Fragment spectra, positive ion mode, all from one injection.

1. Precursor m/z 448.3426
100.0757 4 C5H10NO+
128.0709 10 C6H10NO2+
430.3316 100 C27H44NO3+ (H2O lost)
431.3350 31
Interpretation: Ion formula C27H46NO4+; adduct and structure open. Class: Steroids and steroid derivatives. Confidence 1.00. Retention 200 s.

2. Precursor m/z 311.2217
69.0338 17 C4H5O+
71.0494 33 C4H7O+
81.0700 14 C6H9+
85.0649 25 C5H9O+
93.0699 27 C7H9+
95.0855 18 C7H11+
99.0441 32 C5H7O2+
99.0805 27 C6H11O+
105.0700 35 C8H9+
107.0856 67 C8H11+
108.0445 14
109.1013 40 C8H13+
119.0857 21 C9H11+ (C9H20O4 lost)
121.1014 19 C9H13+ (C9H18O4 lost)
123.0806 39 C8H11O+ (C10H20O3 lost)
125.0964 100 C8H13O+ (C10H18O3 lost)
127.0756 18 C7H11O2+ (C11H20O2 lost)
127.1120 69 C8H15O+ (C10H16O3 lost)
133.1015 25 C10H13+ (C8H18O4 lost)
135.1171 18 C10H15+ (C8H16O4 lost)
147.1171 19 C11H15+ (C7H16O4 lost)
149.0963 21 C10H13O+ (C8H18O3 lost)
151.1119 23 C10H15O+ (C8H16O3 lost)
155.1068 46 C9H15O2+ (C9H16O2 lost)
156.0115 30
156.0768 35
165.1275 24 C11H17O+ (C7H14O3 lost)
169.1224 21 C10H17O2+ (C8H14O2 lost)
171.1168 12 C13H15+ (C5H16O4 lost)
175.1483 46 C13H19+ (C5H12O4 lost)
189.1277 41
193.1592 77 C13H21O+ (C5H10O3 lost)
211.1695 57 C13H23O2+ (C5H8O2 lost)
257.1899 15 C18H25O+ (3 H2O lost)
275.2006 32 C18H27O2+ (2 H2O lost)
293.2111 30 C18H29O3+ (H2O lost)
Interpretation: Ion formula C18H31O4+; adduct and structure open. Confidence 1.00. Retention 209 s.

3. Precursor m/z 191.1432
81.0701 4 C6H9+ (C7H10O lost)
87.0442 3
91.0541 4 C7H7+ (C6H12O lost)
93.0700 8 C7H9+ (C6H10O lost)
105.0700 13 C8H9+ (C5H10O lost)
105.9631 4
107.0857 9 C8H11+ (C5H8O lost)
109.0649 3
119.0857 6 C9H11+ (C4H8O lost)
121.1015 5 C9H13+ (C4H6O lost)
128.0195 9
131.0859 21 C10H11+ (C3H8O lost)
133.1015 100 C10H13+ (C3H6O lost)
134.1048 9
135.0808 18 C9H11O+ (C4H8 lost)
137.0966 5 C9H13O+ (C4H6 lost)
145.1014 10 C11H13+ (C2H6O lost)
147.1171 5 C11H15+ (C2H4O lost)
149.0965 3
149.1327 5 C11H17+ (C2H2O lost)
158.1091 3
173.1328 24 C13H17+ (H2O lost)
174.1361 4
175.1122 3
191.1433 9 precursor
Interpretation: Ion formula C13H19O+; adduct and structure open. Confidence 1.00. Retention 210 s.

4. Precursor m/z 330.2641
67.0546 5 C5H7+
71.0494 5 C4H7O+
81.0700 5 C6H9+
93.0701 3
95.0856 4 C7H11+
109.1014 10 C8H13+
121.1015 5 C9H13+
125.0600 4 C7H9O2+
125.0964 4
127.1120 7 C8H15O+
142.1594 5 C9H20N+ (C9H16O4 lost)
144.1386 100 C8H18NO+ (C10H18O3 lost)
145.1419 9
149.0599 8 C9H9O2+ (C9H27NO2 lost)
166.1228 8 C10H16NO+ (C8H20O3 lost)
181.1226 3
184.1336 28 C10H18NO2+ (C8H18O2 lost)
185.1373 4
191.1070 4
202.1443 17 C10H20NO3+ (C8H16O lost)
209.1175 35
210.1208 5
212.2012 6 C13H26NO+ (C5H10O3 lost)
277.1802 5
277.2165 3
295.1905 23
295.2267 15 C18H31O3+ (H2O + NH3 lost)
296.1942 5
296.2304 3
312.2536 7 C18H34NO3+ (H2O lost)
330.2639 9 precursor
Interpretation: Best ion formula, uncertain: C18H36NO4+. Confidence 0.88. Retention 218 s.

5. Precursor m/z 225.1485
67.0546 23 C5H7+ (C8H14O3 lost)
69.0702 24 C5H9+ (C8H12O3 lost)
71.0495 45 C4H7O+ (C9H14O2 lost)
79.0544 34 C6H7+ (C7H14O3 lost)
81.0701 71 C6H9+ (C7H12O3 lost)
83.0493 28 C5H7O+ (C8H14O2 lost)
85.0285 28 C4H5O2+ (C9H16O lost)
85.0649 31 C5H9O+ (C8H12O2 lost)
93.0699 39 C7H9+ (C6H12O3 lost)
95.0493 32 C6H7O+ (C7H14O2 lost)
95.0855 48 C7H11+ (C6H10O3 lost)
97.0649 32 C6H9O+ (C7H12O2 lost)
99.0441 59 C5H7O2+ (C8H14O lost)
99.0805 21 C6H11O+ (C7H10O2 lost)
105.0699 41 C8H9+ (C5H12O3 lost)
107.0857 69 C8H11+ (C5H10O3 lost)
109.0649 91 C7H9O+ (C6H12O2 lost)
109.1014 72 C8H13+ (C5H8O3 lost)
119.0857 34 C9H11+ (C4H10O3 lost)
121.1014 100 C9H13+ (C4H8O3 lost)
123.0807 65 C8H11O+ (C5H10O2 lost)
123.1171 28 C9H15+ (C4H6O3 lost)
125.0965 50 C8H13O+ (C5H8O2 lost)
131.0859 25 C10H11+ (C3H10O3 lost)
133.1016 33 C10H13+ (C3H8O3 lost)
135.0808 24 C9H11O+ (C4H10O2 lost)
139.1120 25 C9H15O+ (C4H6O2 lost)
147.1172 27 C11H15+ (C2H6O3 lost)
149.0963 49 C10H13O+ (C3H8O2 lost)
151.1121 22 C10H15O+ (C3H6O2 lost)
161.0963 22 C11H13O+ (C2H8O2 lost)
167.1069 24 C10H15O2+ (C3H6O lost)
179.1069 24 C11H15O2+ (C2H6O lost)
207.1021 25
207.1382 48 C13H19O2+ (H2O lost)
209.1176 21 C12H17O3+ (CH4 lost)
Interpretation: Likely formula C13H20O3 ([M+H]+, ion C13H21O3+). Confidence 0.92. Retention 222 s.

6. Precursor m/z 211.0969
55.0547 3
85.0649 8 C5H9O+ (C6H6O3 lost)
99.0441 12 C5H7O2+ (C6H8O2 lost)
105.0336 60 C7H5O+ (C4H10O3 lost)
106.0369 5
113.0598 5 C6H9O2+ (C5H6O2 lost)
119.0858 4
125.0963 5 C8H13O+ (C3H2O3 lost)
133.1015 7 C10H13+ (CH2O4 lost)
135.1171 6
149.0598 100 C9H9O2+ (C2H6O2 lost)
150.0631 11
165.0548 4 C9H9O3+ (C2H6O lost)
175.1483 3
Interpretation: Likely formula C11H14O4 ([M+H]+, ion C11H15O4+). Class: Benzene and substituted derivatives. Confidence 0.95. Retention 227 s.
Candidates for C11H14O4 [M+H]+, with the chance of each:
- 2-(2-Hydroxyethoxy)ethyl benzoate, O=C(OCCOCCO)c1ccccc1, p=0.58
- not listed, p=0.42

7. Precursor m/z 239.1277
57.0340 5 C3H5O+ (C10H14O3 lost)
59.0496 91 C3H7O+ (C10H12O3 lost)
60.0529 3
105.0336 100 C7H5O+ (C6H14O3 lost)
106.0369 7
117.0912 4
163.0753 94 C10H11O2+ (C3H8O2 lost)
164.0788 11
Interpretation: Likely formula C13H18O4 ([M+H]+, ion C13H19O4+). Class: Benzene and substituted derivatives. Confidence 0.99. Retention 235 s.
Candidates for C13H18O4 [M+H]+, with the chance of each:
- 1-(1-hydroxypropan-2-yloxy)propan-2-yl benzoate, CC(CO)OCC(C)OC(=O)c1ccccc1, p=0.05
- 3-(3-hydroxypropoxy)propyl benzoate, O=C(OCCCOCCCO)c1ccccc1, p=0.04
- 1-(2-hydroxypropoxy)propan-2-yl benzoate, CC(O)COCC(C)OC(=O)c1ccccc1, p=0.03
- not listed, p=0.88

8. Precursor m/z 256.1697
59.0496 11 C3H7O+ (C14H15N lost)
89.0598 4
105.0336 12 C7H5O+ (C10H17N lost)
163.0753 27
164.0789 5
167.0856 100 C13H11+ (C4H11NO lost)
168.0890 15
Interpretation: Ion formula C17H22NO+; adduct and structure open. Class: Benzene and substituted derivatives. Confidence 1.00. Retention 239 s.

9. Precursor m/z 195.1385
55.0547 14 C4H7+ (C8H12O2 lost)
67.0546 59 C5H7+ (C7H12O2 lost)
69.0702 24 C5H9+ (C7H10O2 lost)
71.0495 9 C4H7O+ (C8H12O lost)
73.0286 9 C3H5O2+ (C9H14 lost)
79.0544 27 C6H7+ (C6H12O2 lost)
81.0337 19 C5H5O+ (C7H14O lost)
81.0700 100 C6H9+ (C6H10O2 lost)
82.0734 8
83.0493 14 C5H7O+ (C7H12O lost)
83.0857 15 C6H11+ (C6H8O2 lost)
85.0649 15 C5H9O+ (C7H10O lost)
89.0597 40
91.0542 25 C7H7+ (C5H12O2 lost)
93.0699 70 C7H9+ (C5H10O2 lost)
95.0855 34 C7H11+ (C5H8O2 lost)
97.0648 14 C6H9O+ (C6H10O lost)
101.0598 8 C5H9O2+ (C7H10 lost)
105.0700 13 C8H9+ (C4H10O2 lost)
107.0856 38 C8H11+ (C4H8O2 lost)
111.0806 10 C7H11O+ (C5H8O lost)
113.9639 18
117.0699 14 C9H9+ (C3H10O2 lost)
121.0651 9 C8H9O+ (C4H10O lost)
121.1013 24 C9H13+ (C3H6O2 lost)
123.0265 7
131.0859 15 C10H11+ (C2H8O2 lost)
133.0863 10
133.1015 32 C10H13+ (C2H6O2 lost)
135.1171 32 C10H15+ (C2H4O2 lost)
149.1326 27 C11H17+ (CH2O2 lost)
151.1118 10 C10H15O+ (C2H4O lost)
159.1168 31 C12H15+ (2 H2O lost)
177.1277 15 C12H17O+ (H2O lost)
177.1640 13
195.1385 27 precursor
Interpretation: Ion formula C12H19O2+; adduct and structure open. Confidence 1.00. Retention 243 s.

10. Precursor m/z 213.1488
55.0547 11 C4H7+ (C8H14O3 lost)
57.0339 9 C3H5O+ (C9H16O2 lost)
57.0704 7 C4H9+ (C8H12O3 lost)
67.0546 75 C5H7+ (C7H14O3 lost)
69.0703 21 C5H9+ (C7H12O3 lost)
71.0495 9 C4H7O+ (C8H14O2 lost)
73.0650 6 C4H9O+ (C8H12O2 lost)
79.0544 31 C6H7+ (C6H14O3 lost)
81.0337 8 C5H5O+ (C7H16O2 lost)
81.0701 100 C6H9+ (C6H12O3 lost)
82.0734 6
83.0493 8 C5H7O+ (C7H14O2 lost)
83.0856 28 C6H11+ (C6H10O3 lost)
85.0649 9 C5H9O+ (C7H12O2 lost)
88.0757 10
91.0542 17 C7H7+ (C5H14O3 lost)
93.0699 71 C7H9+ (C5H12O3 lost)
94.0734 6
95.0856 45 C7H11+ (C5H10O3 lost)
97.0649 21 C6H9O+ (C6H12O2 lost)
99.0804 6 C6H11O+ (C6H10O2 lost)
107.0857 41 C8H11+ (C4H10O3 lost)
111.0806 12 C7H11O+ (C5H10O2 lost)
117.0700 16 C9H9+ (C3H12O3 lost)
121.0650 6
121.1014 31 C9H13+ (C3H8O3 lost)
123.1170 8 C9H15+ (C3H6O3 lost)
131.0859 16 C10H11+ (C2H10O3 lost)
133.1015 29 C10H13+ (C2H8O3 lost)
135.1171 27 C10H15+ (C2H6O3 lost)
149.1327 58 C11H17+ (CH2O2 + H2O lost)
150.0632 9
150.1360 12
159.1170 25 C12H15+ (3 H2O lost)
177.1278 12 C12H17O+ (2 H2O lost)
195.1384 22 C12H19O2+ (H2O lost)
Interpretation: Ion formula C12H21O3+; adduct and structure open. Confidence 1.00. Retention 244 s.

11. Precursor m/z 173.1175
55.0548 4 C4H7+ (C5H10O3 lost)
59.0496 8 C3H7O+ (C6H10O2 lost)
67.0546 79 C5H7+ (C4H10O3 lost)
68.0579 3
71.0495 4
81.0701 13 C6H9+ (C3H8O3 lost)
83.0857 9 C6H11+ (C3H6O3 lost)
85.0650 5 C5H9O+ (C4H8O2 lost)
86.0965 5
87.0441 8 C4H7O2+ (C5H10O lost)
91.0543 4
93.0700 4
95.0856 10 C7H11+ (C2H6O3 lost)
100.1121 24
101.1156 7
109.1014 100 C8H13+ (CH2O2 + H2O lost)
110.1047 9
111.0807 4 C7H11O+ (C2H6O2 lost)
119.0858 9 C9H11+ (3 H2O lost)
122.0195 5
128.1436 12
132.0040 4
137.0966 5 C9H13O+ (2 H2O lost)
150.0142 7
155.1069 6 C9H15O2+ (H2O lost)
173.1174 10 precursor
Interpretation: Likely formula C9H16O3 ([M+H]+, ion C9H17O3+). Confidence 0.94. Retention 246 s.

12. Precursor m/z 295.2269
55.0184 21 C3H3O+
55.0547 34 C4H7+
57.0704 19 C4H9+
67.0546 51 C5H7+
69.0702 29 C5H9+
71.0858 54 C5H11+
79.0544 36 C6H7+
81.0700 74 C6H9+
83.0856 40 C6H11+
85.1013 24 C6H13+
91.0542 22 C7H7+
93.0699 55 C7H9+
95.0855 55 C7H11+
97.0648 21 C6H9O+ (C12H22O2 lost)
97.1012 37 C7H13+ (C11H18O3 lost)
99.0805 41 C6H11O+ (C12H20O2 lost)
105.0700 29 C8H9+ (C10H22O3 lost)
107.0856 45 C8H11+ (C10H20O3 lost)
109.1013 33 C8H13+ (C10H18O3 lost)
111.0806 40 C7H11O+ (C11H20O2 lost)
119.0857 30 C9H11+ (C9H20O3 lost)
121.1014 42 C9H13+ (C9H18O3 lost)
123.0806 19 C8H11O+ (C10H20O2 lost)
125.0964 43 C8H13O+ (C10H18O2 lost)
133.1015 36 C10H13+ (C8H18O3 lost)
135.1171 35 C10H15+ (C8H16O3 lost)
147.1171 36 C11H15+ (C7H16O3 lost)
149.1327 26 C11H17+ (C7H14O3 lost)
151.1118 38 C10H15O+ (C8H16O2 lost)
161.1324 21 C12H17+ (C6H14O3 lost)
163.0753 28
165.1275 35 C11H17O+ (C7H14O2 lost)
189.1123 21
277.2163 100 C18H29O2+ (H2O lost)
278.2201 26
295.2268 65 precursor
Interpretation: Ion formula C18H31O3+; adduct and structure open. Confidence 1.00. Retention 248 s.

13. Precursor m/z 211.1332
55.0547 9 C4H7+ (C8H12O3 lost)
67.0546 22 C5H7+ (C7H12O3 lost)
69.0702 10 C5H9+ (C7H10O3 lost)
71.0494 5 C4H7O+ (C8H12O2 lost)
79.0544 15 C6H7+ (C6H12O3 lost)
81.0336 24 C5H5O+ (C7H14O2 lost)
81.0700 32 C6H9+ (C6H10O3 lost)
83.0492 9 C5H7O+ (C7H12O2 lost)
83.0856 22 C6H11+ (C6H8O3 lost)
91.0542 10 C7H7+ (C5H12O3 lost)
93.0699 21 C7H9+ (C5H10O3 lost)
95.0492 13 C6H7O+ (C6H12O2 lost)
95.0855 19 C7H11+ (C5H8O3 lost)
97.0648 7 C6H9O+ (C6H10O2 lost)
97.1013 6 C7H13+ (C5H6O3 lost)
105.0336 59 C7H5O+ (C5H14O2 lost)
105.0700 7 C8H9+ (C4H10O3 lost)
106.0369 5
107.0856 15 C8H11+ (C4H8O3 lost)
109.1013 9 C8H13+ (C4H6O3 lost)
111.0806 8 C7H11O+ (C5H8O2 lost)
119.0857 10 C9H11+ (C3H8O3 lost)
121.1013 9 C9H13+ (C3H6O3 lost)
131.0859 7 C10H11+ (C2H8O3 lost)
133.1014 13 C10H13+ (C2H6O3 lost)
135.1171 13 C10H15+ (C2H4O3 lost)
147.1171 8 C11H15+ (CH2O2 + H2O lost)
149.0598 100 C9H9O2+ (C3H10O lost)
149.1326 14 C11H17+ (CH2O3 lost)
150.0632 9
157.1012 6 C12H13+ (3 H2O lost)
159.1167 7
175.1119 7 C12H15O+ (2 H2O lost)
175.1483 8
193.1228 15 C12H17O2+ (H2O lost)
211.1333 8 precursor
Interpretation: Ion formula C12H19O3+; adduct and structure open. Confidence 1.00. Retention 248 s.

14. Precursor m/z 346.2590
67.0546 31 C5H7+
69.0702 11 C5H9+
71.0858 17 C5H11+
79.0544 12 C6H7+
81.0336 15 C5H5O+
81.0700 26 C6H9+
83.0856 19 C6H11+
93.0699 16 C7H9+
95.0492 11 C6H7O+
95.0855 29 C7H11+
97.1012 14 C7H13+
99.0805 15 C6H11O+
107.0856 12 C8H11+
109.1013 63 C8H13+
111.0806 10 C7H11O+
119.0857 14 C9H11+
121.1013 19 C9H13+
125.0963 19 C8H13O+
133.1015 12 C10H13+
137.0964 12 C9H13O+
139.1121 28 C9H15O+
149.1326 11 C11H17+ (C7H19NO5 lost)
155.1068 94 C9H15O2+ (C9H21NO3 lost)
157.1223 43 C9H17O2+ (C9H19NO3 lost)
173.1174 100 C9H17O3+ (C9H19NO2 lost)
189.1124 11 C9H17O4+ (C9H19NO lost)
193.1228 28
195.1385 21
211.1331 66
212.1365 10
275.2006 12 C18H27O2+ (H9NO3 lost)
277.2163 18
293.2111 65 C18H29O3+ (2 H2O + NH3 lost)
294.2145 13
295.2271 19
311.2218 16 C18H31O4+ (H2O + NH3 lost)
Interpretation: Likely formula C18H32O5 ([M+NH4]+, ion C18H36NO5+). Confidence 0.98. Retention 248 s.

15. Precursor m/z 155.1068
55.0547 12 C4H7+ (C5H8O2 lost)
57.0340 3
59.0496 5 C3H7O+ (C6H8O lost)
67.0546 100 C5H7+ (C4H8O2 lost)
68.0579 6
69.0702 7 C5H9+ (C4H6O2 lost)
71.0494 7 C4H7O+ (C5H8O lost)
72.9374 14
81.0337 5 C5H5O+ (C4H10O lost)
81.0700 16 C6H9+ (C3H6O2 lost)
83.0857 6 C6H11+ (C3H4O2 lost)
91.0542 4
93.0700 7 C7H9+ (C2H6O2 lost)
95.0492 23 C6H7O+ (C3H8O lost)
95.0855 13 C7H11+ (C2H4O2 lost)
97.0648 6 C6H9O+ (C3H6O lost)
99.0442 4
109.1013 69 C8H13+ (CH2O2 lost)
110.1047 7
113.9639 33
119.0857 3
127.0756 4
131.9746 6
137.0965 7 C9H13O+ (H2O lost)
155.1068 4 precursor
Interpretation: Ion formula C9H15O2+; adduct and structure open. Confidence 1.00. Co-elutes with scan 14, which gives this ion as a fragment: possibly formed in the source. Retention 250 s.

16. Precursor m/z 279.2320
55.0547 8 C4H7+
67.0546 62 C5H7+
69.0702 15 C5H9+
79.0543 7 C6H7+
81.0700 99 C6H9+ (C12H22O2 lost)
82.0734 8
83.0856 8 C6H11+ (C12H20O2 lost)
93.0699 12 C7H9+ (C11H22O2 lost)
95.0856 100 C7H11+ (C11H20O2 lost)
97.1012 7 C7H13+ (C11H18O2 lost)
105.0700 10 C8H9+ (C10H22O2 lost)
107.0856 15 C8H11+ (C10H20O2 lost)
109.0650 9 C7H9O+ (C11H22O lost)
109.1014 36 C8H13+ (C10H18O2 lost)
119.0858 8 C9H11+ (C9H20O2 lost)
121.1015 13 C9H13+ (C9H18O2 lost)
123.0807 8 C8H11O+ (C10H20O lost)
123.1171 26 C9H15+ (C9H16O2 lost)
131.0859 8 C10H11+ (C8H20O2 lost)
133.1015 10 C10H13+ (C8H18O2 lost)
135.0807 6 C9H11O+ (C9H20O lost)
135.1171 12 C10H15+ (C8H16O2 lost)
137.0964 7 C9H13O+ (C9H18O lost)
137.1331 12 C10H17+ (C8H14O2 lost)
149.0961 7 C10H13O+ (C8H18O lost)
149.1328 6 C11H17+ (C7H14O2 lost)
159.1168 9
161.1324 6 C12H17+ (C6H14O2 lost)
163.1117 7 C11H15O+ (C7H16O lost)
173.1328 8
197.0603 6
201.0469 22
219.0569 84
220.0601 16
263.2006 7 C17H27O2+ (CH4 lost)
279.2318 27 precursor
Interpretation: Ion formula C18H31O2+; adduct and structure open. Confidence 1.00. Retention 250 s.

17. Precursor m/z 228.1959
55.0547 20 C4H7+ (C9H19NO2 lost)
67.0546 32 C5H7+ (C8H19NO2 lost)
69.0702 23 C5H9+ (C8H17NO2 lost)
71.0494 5 C4H7O+ (C9H19NO lost)
79.0544 5 C6H7+ (C7H19NO2 lost)
81.0700 46 C6H9+ (C7H17NO2 lost)
83.0856 45 C6H11+ (C7H15NO2 lost)
85.0649 8 C5H9O+ (C8H17NO lost)
91.0542 5 C7H7+ (C6H19NO2 lost)
93.0699 13 C7H9+ (C6H17NO2 lost)
95.0855 100 C7H11+ (C6H15NO2 lost)
96.0889 7
97.0649 9 C6H9O+ (C7H17NO lost)
97.1012 31 C7H13+ (C6H13NO2 lost)
105.0700 7 C8H9+ (C5H17NO2 lost)
107.0856 8 C8H11+ (C5H15NO2 lost)
109.1013 68 C8H13+ (C5H13NO2 lost)
110.1047 5
111.0806 11 C7H11O+ (C6H15NO lost)
111.1170 4 C8H15+ (C5H11NO2 lost)
119.0857 18 C9H11+ (C4H15NO2 lost)
121.1014 6 C9H13+ (C4H13NO2 lost)
123.0806 5 C8H11O+ (C5H15NO lost)
123.1170 9 C9H15+ (C4H11NO2 lost)
133.1015 25 C10H13+ (C3H13NO2 lost)
135.1171 7 C10H15+ (C3H11NO2 lost)
137.0964 9
147.1170 12 C11H15+ (C2H11NO2 lost)
149.1326 9 C11H17+ (C2H9NO2 lost)
151.1118 7 C10H15O+ (C3H11NO lost)
151.1483 13 C11H19+ (C2H7NO2 lost)
175.1483 70 C13H19+ (2 H2O + NH3 lost)
176.1517 11
193.1592 27 C13H21O+ (H2O + NH3 lost)
211.1695 9 C13H23O2+ (NH3 lost)
228.1958 14 precursor
Interpretation: Ion formula C13H26NO2+; adduct and structure open. Class: Fatty Acyls. Confidence 1.00. Retention 252 s.

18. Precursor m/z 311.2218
67.0546 52 C5H7+
71.0858 50 C5H11+
81.0701 47 C6H9+
83.0857 47 C6H11+
93.0699 42 C7H9+
95.0855 66 C7H11+
99.0805 47 C6H11O+
107.0856 39 C8H11+
109.1014 59 C8H13+
111.0806 45 C7H11O+
119.0858 28 C9H11+ (C9H20O4 lost)
121.1014 42 C9H13+ (C9H18O4 lost)
125.0964 35 C8H13O+ (C10H18O3 lost)
127.1120 36 C8H15O+ (C10H16O3 lost)
133.1016 37 C10H13+ (C8H18O4 lost)
135.1172 27 C10H15+ (C8H16O4 lost)
137.0965 29 C9H13O+ (C9H18O3 lost)
140.1073 59
141.0913 29 C8H13O2+ (C10H18O2 lost)
147.1171 24 C11H15+ (C7H16O4 lost)
149.0962 29 C10H13O+ (C8H18O3 lost)
149.1327 25 C11H17+ (C7H14O4 lost)
151.1119 34 C10H15O+ (C8H16O3 lost)
155.1068 52 C9H15O2+ (C9H16O2 lost)
159.1166 27 C12H15+ (C6H16O4 lost)
173.1176 47 C9H17O3+ (C9H14O lost)
175.0967 30 C8H15O4+ (C10H16 lost)
177.1276 31 C12H17O+ (C6H14O3 lost)
179.1068 27 C11H15O2+ (C7H16O2 lost)
257.1903 27 C18H25O+ (3 H2O lost)
275.2007 100 C18H27O2+ (2 H2O lost)
276.2042 34
277.2165 57
293.2112 80 C18H29O3+ (H2O lost)
295.2268 58
311.2210 39 precursor
Interpretation: Ion formula C18H31O4+; adduct and structure open. Confidence 1.00. Retention 254 s.

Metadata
Source: Homo sapiens
Mass spectrometer: Q Exactive
Study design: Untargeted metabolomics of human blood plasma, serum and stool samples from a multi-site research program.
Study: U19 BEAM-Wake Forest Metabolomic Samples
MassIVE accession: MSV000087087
